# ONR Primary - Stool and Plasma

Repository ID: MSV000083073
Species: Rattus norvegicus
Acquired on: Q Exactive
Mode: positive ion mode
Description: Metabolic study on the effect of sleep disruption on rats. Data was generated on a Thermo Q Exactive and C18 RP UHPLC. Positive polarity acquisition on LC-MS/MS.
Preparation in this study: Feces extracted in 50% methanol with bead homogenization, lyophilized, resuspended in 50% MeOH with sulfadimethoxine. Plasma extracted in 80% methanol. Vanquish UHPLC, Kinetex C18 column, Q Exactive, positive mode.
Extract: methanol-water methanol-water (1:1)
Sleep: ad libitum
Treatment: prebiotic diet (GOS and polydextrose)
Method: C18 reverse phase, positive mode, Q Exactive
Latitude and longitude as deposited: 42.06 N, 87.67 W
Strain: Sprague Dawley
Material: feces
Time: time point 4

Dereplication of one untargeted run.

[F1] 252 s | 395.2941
[69.0707,13](C5H9+)  [81.0704,23](C6H9+)  [93.0705,14](C7H9+)  [95.0862,23](C7H11+)  [107.0859,18](C8H11+)  [109.1017,22](C8H13+)
[121.1013,10](C9H13+)  [131.0859,11](C10H11+)  [133.1012,12](C10H13+)  [145.1012,19](C11H13+)  [157.1013,17](C12H13+)  [159.1172,17](C12H15+)
[171.1174,11](C13H15+)  [183.1172,13](C14H15+)  [185.1327,10](C14H17+)  [197.1330,15](C15H17+)  [209.1325,13](C16H17+)  [211.1476,19](C16H19+)
[267.1739,11](C19H23O+)  [283.1682,10]  [377.2848,29](C27H37O+ loss of H2O)  [395.2944,100](C27H39O2+ (precursor))
Call: Composition C27H39O2+; not identified further.

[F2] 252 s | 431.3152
[69.0706,28](C5H9+)  [81.0706,48](C6H9+)  [93.0704,31](C7H9+)  [95.0860,50](C7H11+)  [105.0704,23](C8H9+)  [107.0859,44](C8H11+)
[109.1016,68](C8H13+)  [119.0859,25](C9H11+)  [121.1015,33](C9H13+)  [145.1013,33](C11H13+)  [147.1167,40](C11H15+)  [157.1014,19](C12H13+)
[159.1167,29](C12H15+)  [165.1272,41](C11H17O+)  [173.1326,19](C13H17+)  [180.1018,20]  [185.1327,20](C14H17+)  [187.1481,20](C14H19+)
[377.2857,25](C27H37O+ loss of 3 H2O)  [395.2967,52](C27H39O2+ loss of 2 H2O)  [413.3067,100](C27H41O3+ loss of H2O)  [431.3177,58](C27H43O4+ (precursor))
Call: Composition C27H43O4+; not identified further. Class: Steroids and steroid derivatives.

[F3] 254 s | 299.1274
[81.0706,3]  [95.0859,3]  [105.0702,6](C8H9+)  [107.0495,71](C7H7O+ (*Cc1cccc(O)c1))  [108.0527,3]  [121.0651,4](C8H9O+)
[133.0649,100](C9H9O+)  [134.0682,5]  [135.1167,3]  [145.0649,7](C10H9O+)  [145.1010,3]  [149.0598,7](C9H9O2+)
[159.0805,5](C11H11O+)  [159.1166,3]  [185.1321,3]  [187.1483,3]  [235.1113,7](C17H15O+ loss of CH2O2 + H2O)  [245.0959,8](C18H13O+ loss of 3 H2O)
[263.1066,21](C18H15O2+ loss of 2 H2O)  [281.1175,14](C18H17O3+ loss of H2O)  [281.2261,12]  [299.1275,8](C18H19O4+ (precursor))
Call: [M+H]+ of Enterolactone (C18H18O4); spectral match. O=C1OCC(Cc2cccc(O)c2)C1Cc1cccc(O)c1

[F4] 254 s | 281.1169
[81.0707,2]  [105.0703,5](C8H9+)  [107.0496,5](C7H7O+)  [133.0650,100](C9H9O+)  [134.0683,3]  [149.0598,11](C9H9O2+)
[171.1171,2]  [185.1322,2]  [187.1481,2]  [199.1483,2]  [235.1116,2]  [245.0961,7](C18H13O+ loss of 2 H2O)
[263.1067,18](C18H15O2+ loss of H2O)  [281.1173,21](C18H17O3+ (precursor))
Call: Composition C18H17O3+; not identified further.
Candidates for C18H18O4 [M+H-H2O]+, with the chance of each: Enterolactone, O=C1OCC(Cc2cccc(O)c2)C1Cc1cccc(O)c1 (30%); none of these (70%)

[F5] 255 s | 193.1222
[56.9657,13]  [58.0660,21]  [67.0550,9](C5H7+)  [81.0707,14](C6H9+)  [91.0548,17](C7H7+)  [93.0705,8](C7H9+)
[95.0496,13](C6H7O+ loss of C6H10O)  [97.0653,10](C6H9O+ loss of C6H8O)  [105.0702,27](C8H9+ loss of C4H8O2)  [113.0602,11](C6H9O2+ loss of C6H8)  [119.0860,30](C9H11+ loss of C3H6O2)  [129.0702,13](C10H9+ loss of C2H8O2)
[131.0857,7](C10H11+ loss of C2H6O2)  [133.0654,12](C9H9O+ loss of C3H8O)  [133.1015,36](C10H13+ loss of C2H4O2)  [135.0444,61](C8H7O2+ loss of C4H10)  [147.1170,96](C11H15+ loss of CH2O2)  [149.0965,20](C10H13O+ loss of C2H4O)
[157.1015,52](C12H13+ loss of 2 H2O)  [175.1119,89](C12H15O+ loss of H2O)  [189.0440,18]  [193.1223,100](C12H17O2+ (precursor))
Call: Composition C12H17O2+; not identified further.

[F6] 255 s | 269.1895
[56.9657,5]  [69.0707,5](C5H9+)  [81.0699,5](C6H9+)  [93.0703,9](C7H9+)  [95.0859,7](C7H11+)  [105.0703,7](C8H9+)
[107.0862,10](C8H11+)  [109.1016,8](C8H13+)  [119.0856,6](C9H11+)  [121.1016,7](C9H13+)  [131.0858,5](C10H11+)  [133.1013,7](C10H13+)
[143.0863,8](C11H11+)  [145.1015,12](C11H13+)  [159.1171,16](C12H15+)  [169.1013,11](C13H13+)  [171.1174,6](C13H15+ loss of C6H10O)  [173.1325,5](C13H17+ loss of C6H8O)
[195.1173,7](C15H15+ loss of C4H10O)  [223.1484,6](C17H19+ loss of C2H6O)  [251.1799,20](C19H23+ loss of H2O)  [269.1903,100](C19H25O+ (precursor))
Call: Composition C19H25O+; not identified further. Class: Steroids and steroid derivatives.

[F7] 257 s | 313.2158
[81.0705,11](C6H9+)  [85.0656,19](C5H9O+)  [93.0704,7](C7H9+)  [95.0863,15](C7H11+)  [107.0860,13](C8H11+)  [119.0859,70](C9H11+)
[121.1014,11](C9H13+)  [131.0858,8](C10H11+)  [133.1014,11](C10H13+)  [135.1171,7](C10H15+)  [143.0860,7](C11H11+)  [145.1015,17](C11H13+)
[157.1012,18](C12H13+)  [159.1171,15](C12H15+)  [171.1170,28](C13H15+)  [173.1326,9](C13H17+)  [185.1325,11](C14H17+)  [199.1485,14](C15H19+)
[253.1949,9](C19H25+ loss of C2H4O2)  [295.2060,29](C21H27O+ loss of H2O)  [295.2415,8]  [313.2163,100](C21H29O2+ (precursor))
Call: Ion formula probably C21H29O2+.

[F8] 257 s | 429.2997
[81.0706,37](C6H9+)  [93.0705,20](C7H9+)  [95.0862,52](C7H11+)  [105.0706,21](C8H9+)  [107.0861,25](C8H11+)  [109.1016,38](C8H13+)
[119.0860,31](C9H11+)  [121.1013,32](C9H13+)  [133.1015,21](C10H13+)  [145.1010,38](C11H13+)  [147.1167,29](C11H15+)  [157.1016,25](C12H13+)
[159.1171,36](C12H15+)  [171.1169,23](C13H15+)  [173.1327,26](C13H17+)  [183.1171,21](C14H15+)  [199.1484,25](C15H19+)  [304.1171,31]
[393.2794,28](C27H37O2+ loss of 2 H2O)  [411.2907,100](C27H39O3+ loss of H2O)  [412.2931,21]  [429.3049,67](C27H41O4+ (precursor))
Call: Level 3: related to the [M+H-H2O]+ ion of Gitoxigenin, CC12CCC(O)CC1CCC1C2CCC2(C)C(C3=CC(=O)OC3)C(O)CC12O, with +C4H8 (+56.0626 Da). Ion formula C27H41O4+. The link is tentative.

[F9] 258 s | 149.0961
[65.0394,1](C5H5+ loss of C5H8O)  [67.0552,1](C5H7+ loss of C5H6O)  [69.0706,1](C5H9+ loss of C5H4O)  [79.0550,5](C6H7+ loss of C4H6O)  [81.0706,4](C6H9+ loss of C4H4O)  [91.0550,5](C7H7+ loss of C3H6O)
[92.0580,1]  [93.0704,19](C7H9+ loss of C3H4O)  [94.0739,1]  [95.0496,1](C6H7O+ loss of C4H6)  [105.0703,8](C8H9+ loss of C2H4O)  [107.0859,6](C8H11+ loss of C2H2O)
[119.0858,2](C9H11+ loss of CH2O)  [120.0890,1]  [121.0288,4]  [121.0406,1]  [121.1015,18](C9H13+ loss of CO)  [122.0194,1]
[122.1045,1]  [123.0807,2](C8H11O+ loss of C2H2)  [131.0859,2](C10H11+ loss of H2O)  [149.0963,100](C10H13O+ (precursor))
Call: Composition C10H13O+; not identified further.
Candidates for C10H12O [M+H]+, with the chance of each: Mesitaldehyde, Cc1cc(C)c(C=O)c(C)c1 (5%); Cuminaldehyde, CC(C)c1ccc(C=O)cc1 (3%); 2,4,5-trimethylbenzaldehyde, Cc1cc(C)c(C=O)cc1C (3%); none of these (89%)

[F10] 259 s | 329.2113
[81.0707,22](C6H9+)  [85.0655,42](C5H9O+)  [95.0861,18](C7H11+)  [105.0705,19](C8H9+)  [107.0859,18](C8H11+)  [119.0859,15](C9H11+)
[131.0859,21](C10H11+)  [133.1015,21](C10H13+)  [135.1171,14](C10H15+)  [145.1012,30](C11H13+)  [147.1170,14](C11H15+)  [159.1168,21](C12H15+)
[171.1171,22](C13H15+)  [185.1327,19](C14H17+)  [209.1334,17](C16H17+)  [211.1487,14](C16H19+)  [251.1799,14](C19H23+ loss of C2H6O3)  [265.1951,25](C20H25+ loss of CH2O2 + H2O)
[269.1907,23](C19H25O+ loss of C2H4O2)  [283.2058,49](C20H27O+ loss of CH2O2)  [311.2009,68](C21H27O2+ loss of H2O)  [329.2112,100](C21H29O3+ (precursor))
Call: Composition C21H29O3+; not identified further.

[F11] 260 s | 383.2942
[69.0706,15](C5H9+)  [81.0705,18](C6H9+)  [93.0705,16](C7H9+)  [95.0861,30](C7H11+)  [105.0705,14](C8H9+)  [107.0857,16](C8H11+)
[109.1015,14](C8H13+)  [119.0858,21](C9H11+)  [121.1014,16](C9H13+)  [133.1012,15](C10H13+)  [145.1017,25](C11H13+)  [147.1169,19](C11H15+)
[157.1010,21](C12H13+)  [159.1168,31](C12H15+)  [171.1171,23](C13H15+)  [197.1328,17](C15H17+)  [211.1481,16](C16H19+)  [223.1493,14](C17H19+)
[227.1796,15](C17H23+)  [253.1960,14](C19H25+)  [365.2465,18]  [383.2967,100](C26H39O2+ (precursor))
Call: Composition C26H39O2+; not identified further.

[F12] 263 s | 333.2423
[81.0706,10](C6H9+)  [93.0704,8](C7H9+)  [95.0861,10](C7H11+)  [105.0704,8](C8H9+)  [107.0860,13](C8H11+)  [109.1017,6](C8H13+)
[119.0859,6](C9H11+)  [121.1015,8](C9H13+)  [133.1013,8](C10H13+)  [135.1170,12](C10H15+)  [145.1012,8](C11H13+)  [147.1170,10](C11H15+)
[149.1326,18](C11H17+)  [159.1170,9](C12H15+)  [161.1327,10](C12H17+)  [175.1482,7](C13H19+)  [255.2111,5](C19H27+ loss of C2H6O3)  [269.2263,5](C20H29+ loss of CH2O2 + H2O)
[279.2112,10](C21H27+ loss of 3 H2O)  [297.2213,16](C21H29O+ loss of 2 H2O)  [315.2319,15](C21H31O2+ loss of H2O)  [333.2427,100](C21H33O3+ (precursor))
Call: C21H33O3+; most likely C21H32O3 as [M+H]+. No structure assigned.
Candidates for C21H32O3 [M+H]+, with the chance of each: Alfaxalone, CC(=O)C1CCC2C3CCC4CC(O)CCC4(C)C3C(=O)CC12C (30%); CC(=O)C1=CCC2C3CCC4CC(O)C(O)CC4(C)C3CCC12C (13%); 21-Hydroxypregnenolone, CC12CCC(O)CC1=CCC1C2CCC2(C)C(C(=O)CO)CCC12 (12%); CC(=O)C1CCC2C3CC(O)=C4CC(O)CCC4(C)C3CCC12C (8%); none of these (37%)

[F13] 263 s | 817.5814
[81.0706,10](C6H9+)  [105.0704,4]  [107.0860,4]  [133.1017,4]  [135.1172,8](C10H15+)  [145.1012,4](C11H13+)
[147.1171,5](C11H15+)  [159.1171,9](C12H15+)  [161.1330,6](C12H17+)  [193.1230,3]  [199.1486,3]  [213.1642,4](C16H21+)
[245.1526,5]  [247.1709,3]  [309.2579,5](C23H33+)  [319.2429,5](C24H31+)  [337.2526,16](C24H33O+)  [355.2634,100](C24H35O2+)
[356.2669,13]  [373.2737,45](C24H37O3+)  [374.2769,5]  [391.2845,4](C24H39O4+)
Call: Composition C48H81O10+; not identified further.
Candidates for C24H40O5 [2M+H]+, with the chance of each: Muricholic acid, CC(CCC(=O)O)C1CCC2C3C(O)C(O)C4CC(O)CCC4(C)C3CCC12C (30%); none of these (70%)

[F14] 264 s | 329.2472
[81.0706,22](C6H9+)  [93.0706,20](C7H9+)  [95.0861,16](C7H11+)  [105.0703,17](C8H9+)  [107.0860,22](C8H11+)  [109.1017,24](C8H13+)
[119.0859,22](C9H11+)  [121.1015,27](C9H13+)  [133.1013,19](C10H13+)  [135.1171,32](C10H15+)  [145.1013,24](C11H13+)  [147.1172,40](C11H15+)
[149.1330,17](C11H17+)  [159.1170,19](C12H15+)  [161.1327,50](C12H17+)  [173.1330,29](C13H17+)  [175.1484,30](C13H19+)  [193.1228,22](C12H17O2+)
[247.1692,16](C16H23O2+ loss of C6H10)  [255.2109,100](C19H27+ loss of C3H6O2)  [311.2368,17](C22H31O+ loss of H2O)  [329.2473,96](C22H33O2+ (precursor))
Call: Composition C22H33O2+; not identified further. Class: Steroids and steroid derivatives.

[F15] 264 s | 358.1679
[81.0706,3]  [95.0862,2]  [99.0445,7](C5H7O2+)  [105.0702,3]  [107.0860,2]  [133.1015,4](C10H13+)
[145.1014,2]  [161.1338,3]  [187.1118,3]  [199.1114,5](C14H15O+)  [201.1278,2]  [215.1434,5](C15H19O+)
[225.1277,2]  [227.0737,17](C11H15O3S+)  [243.1382,75](C16H19O2+)  [244.1418,6]  [261.1487,100](C16H21O3+ loss of CH7NO2S)  [262.1523,8]
[323.1294,3]  [339.2287,3]  [341.1420,30](C17H25O5S+ loss of NH3)  [342.1453,3]
Call: C17H28NO5S+; most likely C17H24O5S as [M+NH4]+. No structure assigned.

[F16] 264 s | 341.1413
[93.0703,7](C7H9+)  [99.0447,11](C5H7O2+)  [133.1015,11](C10H13+)  [135.1171,8](C10H15+)  [145.1020,13](C11H13+)  [147.1172,10](C11H15+)
[148.0883,10](C10H12O+•)  [159.1169,13](C12H15+)  [161.1329,8](C12H17+)  [173.1332,8](C13H17+)  [185.1331,8](C14H17+)  [199.1116,13](C14H15O+)
[199.1479,14](C15H19+)  [213.1644,8](C16H21+)  [215.1434,14](C15H19O+)  [227.0737,38](C11H15O3S+)  [243.1382,96](C16H19O2+ loss of CH6O3S)  [244.1418,10]
[261.1488,100](C16H21O3+ loss of CH4O2S)  [262.1513,7]  [323.2365,18]  [341.1421,14](C17H25O5S+ (precursor))
Call: Composition C17H25O5S+; not identified further. Another ion of the same compound would help confirm this.

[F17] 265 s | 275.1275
[69.0706,2](C5H9+)  [81.0706,1](C6H9+)  [95.0497,2](C6H7O+)  [97.0654,1](C6H9O+)  [105.0703,3](C8H9+)  [109.0648,1](C7H9O+)
[133.0650,14](C9H9O+)  [134.0731,1]  [149.0598,2](C9H9O2+)  [150.0913,1]  [151.0755,11](C9H11O2+)  [159.1168,1](C12H15+)
[161.0598,4](C10H9O2+)  [162.0676,7](C10H10O2+•)  [173.1327,1](C13H17+)  [179.0704,10](C10H11O3+ loss of C6H8O)  [183.1173,1](C14H15+ loss of C2H4O4)  [187.1120,1](C13H15O+ loss of C3H4O3)
[201.1275,2](C14H17O+ loss of C2H2O3)  [229.1226,1](C15H17O2+ loss of CH2O2)  [257.1172,4](C16H17O3+ loss of H2O)  [275.1279,100](C16H19O4+ (precursor))
Call: Composition C16H19O4+; not identified further.

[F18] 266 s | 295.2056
[81.0705,17](C6H9+)  [93.0707,14](C7H9+)  [95.0861,22](C7H11+)  [107.0862,18](C8H11+)  [109.1018,15](C8H13+)  [119.0862,14](C9H11+)
[131.0855,15](C10H11+)  [133.1014,16](C10H13+)  [145.1017,12](C11H13+)  [147.1170,14](C11H15+)  [157.1015,13](C12H13+)  [168.1033,10]
[171.1170,22](C13H15+)  [183.1174,13](C14H15+)  [185.1331,12](C14H17+)  [225.1647,12](C17H21+ loss of C4H6O)  [227.0735,11]  [237.1631,17]
[254.1530,12]  [277.1935,17]  [277.2195,13]  [295.2057,100](C21H27O+ (precursor))
Call: Composition C21H27O+; not identified further.

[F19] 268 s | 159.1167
[55.9352,3]  [67.0549,1](C5H7+ loss of C7H8)  [79.0551,2](C6H7+ loss of C6H8)  [81.0706,2](C6H9+ loss of C6H6)  [91.0546,3](C7H7+ loss of C5H8)  [93.0708,1](C7H9+ loss of C5H6)
[105.0704,8](C8H9+ loss of C4H6)  [117.0702,13](C9H9+ loss of C3H6)  [117.9597,2]  [119.0856,3](C9H11+ loss of C3H4)  [125.9612,1]  [128.9510,2]
[129.0701,3](C10H9+ loss of C2H6)  [130.0775,1]  [131.0858,19](C10H11+ loss of C2H4)  [132.0892,2]  [135.9453,1]  [136.9703,1]
[144.0934,10](C11H12+•)  [146.9619,2]  [157.1015,3]  [159.1170,100](C12H15+ (precursor))
Call: Composition C12H15+; not identified further.

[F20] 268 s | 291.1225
[81.0704,5](C6H9+)  [83.0861,3](C6H11+)  [95.0498,3](C6H7O+)  [97.0656,3](C6H9O+)  [109.0653,3](C7H9O+)  [121.0653,4](C8H9O+)
[147.1160,3]  [149.0598,8](C9H9O2+)  [149.0967,3](C10H13O+)  [166.0865,14]  [175.0755,3](C11H11O2+)  [177.0553,6](C10H9O3+)
[178.0621,7](C10H10O3+•)  [179.0711,3](C10H11O3+)  [201.0905,3](C13H13O2+ loss of C3H6O3)  [217.0868,3](C13H13O3+ loss of C3H6O2)  [217.1220,4](C14H17O2+ loss of C2H2O3)  [231.1013,4](C14H15O3+ loss of C2H4O2)
[245.1171,10](C15H17O3+ loss of CH2O2)  [273.1124,17](C16H17O4+ loss of H2O)  [289.0993,3]  [291.1229,100](C16H19O5+ (precursor))
Call: Composition C16H19O5+; not identified further.
